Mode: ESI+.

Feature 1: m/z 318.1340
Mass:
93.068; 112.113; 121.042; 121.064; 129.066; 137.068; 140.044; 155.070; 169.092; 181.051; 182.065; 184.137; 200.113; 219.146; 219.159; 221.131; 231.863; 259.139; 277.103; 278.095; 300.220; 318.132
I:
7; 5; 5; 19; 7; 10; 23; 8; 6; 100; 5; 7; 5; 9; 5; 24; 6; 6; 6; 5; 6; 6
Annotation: Composition C17H20NO5+; not identified further. Confidence 0.90. RT = 4.5 min.
Assigned peaks: 93.068: C7H9+; 112.113: C7H14N+; 121.064: C8H9O+; 155.070: C8H11O3+; 181.051: C9H9O4+; 318.132: C17H20NO5+ (precursor)

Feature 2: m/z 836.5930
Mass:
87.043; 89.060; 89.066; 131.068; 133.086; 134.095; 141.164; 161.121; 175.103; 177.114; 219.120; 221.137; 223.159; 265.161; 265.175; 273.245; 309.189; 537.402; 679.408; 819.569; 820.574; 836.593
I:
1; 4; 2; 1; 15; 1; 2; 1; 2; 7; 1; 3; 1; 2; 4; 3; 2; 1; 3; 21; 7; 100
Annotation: Composition C40H86NO16+; not identified further. Confidence 0.95. RT = 9.7 min.
Assigned peaks: 87.043: C4H7O2+; 89.060: C4H9O2+; 133.086: C6H13O3+; 141.164: C10H21+; 221.137: C10H21O5+; 265.161: C19H21O+; 309.189: C14H29O7+; 679.408: C30H63O16+; 819.569: C40H83O16+ (NH3 lost); 836.593: C40H86NO16+ (precursor)

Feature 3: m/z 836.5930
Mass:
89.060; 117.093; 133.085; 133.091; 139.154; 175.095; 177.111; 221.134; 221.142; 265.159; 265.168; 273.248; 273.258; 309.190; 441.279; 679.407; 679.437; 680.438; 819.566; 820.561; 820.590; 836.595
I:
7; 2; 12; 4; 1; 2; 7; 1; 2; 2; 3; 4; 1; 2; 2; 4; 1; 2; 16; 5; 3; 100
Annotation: Composition C40H86NO16+; not identified further. Class: Organooxygen compounds. Confidence 0.99. RT = 9.7 min.
Assigned peaks: 89.060: C4H9O2+; 133.085: C6H13O3+; 177.111: C8H17O4+; 221.134: C17H17+; 265.159: C19H21O+; 273.258: C20H33+; 309.190: C14H29O7+; 441.279: C31H37O2+; 679.407: C30H63O16+; 819.566: C40H83O16+ (NH3 lost); 820.561: C39H82NO16+ (CH4 lost); 836.595: C40H86NO16+ (precursor)

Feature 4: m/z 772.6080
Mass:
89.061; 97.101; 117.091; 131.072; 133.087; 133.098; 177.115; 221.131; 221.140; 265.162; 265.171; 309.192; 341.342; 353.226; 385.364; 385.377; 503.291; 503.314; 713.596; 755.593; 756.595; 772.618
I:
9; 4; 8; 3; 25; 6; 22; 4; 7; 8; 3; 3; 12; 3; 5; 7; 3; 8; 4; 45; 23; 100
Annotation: Composition C40H86NO12+; not identified further. Class: Organooxygen compounds. Confidence 0.98. RT = 13.0 min.
Assigned peaks: 97.101: C7H13+; 117.091: C6H13O2+; 133.087: C6H13O3+; 221.131: C17H17+; 309.192: C14H29O7+; 341.342: C22H45O2+; 755.593: C40H83O12+ (NH3 lost); 772.618: C40H86NO12+ (precursor)

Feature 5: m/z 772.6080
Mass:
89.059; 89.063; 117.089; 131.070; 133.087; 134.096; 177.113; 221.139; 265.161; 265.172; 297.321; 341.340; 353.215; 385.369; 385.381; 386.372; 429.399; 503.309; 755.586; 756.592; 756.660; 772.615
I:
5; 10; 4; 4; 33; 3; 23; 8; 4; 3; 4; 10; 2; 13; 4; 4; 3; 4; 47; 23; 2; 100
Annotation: C40H86NO12+; most likely C40H82O12 as [M+NH4]+. No structure assigned. Confidence 0.94. RT = 13.0 min.
Assigned peaks: 89.059: C4H9O2+; 131.070: C6H11O3+; 133.087: C6H13O3+; 177.113: C8H17O4+; 221.139: C10H21O5+; 265.161: C19H21O+; 341.340: C22H45O2+; 353.215: C16H33O8+; 385.369: C24H49O3+; 385.381: C28H49+; 503.309: C22H47O12+; 755.586: C40H83O12+ (NH3 lost); 772.615: C40H86NO12+ (precursor)
Ranked candidates for C40H82O12 [M+NH4]+: CCCCCCCCCCCCCCCCCCOCCOCCOCCOCCOCCOCCOCCOCCOCCOCCOCCO 0.45; other 0.55

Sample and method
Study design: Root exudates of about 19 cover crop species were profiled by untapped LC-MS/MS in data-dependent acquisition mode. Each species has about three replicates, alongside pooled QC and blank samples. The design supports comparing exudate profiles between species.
Run type: blank
Data set: CoverCrop RootExudates LCMS/MS DDA
Tags: cover crops
Accession: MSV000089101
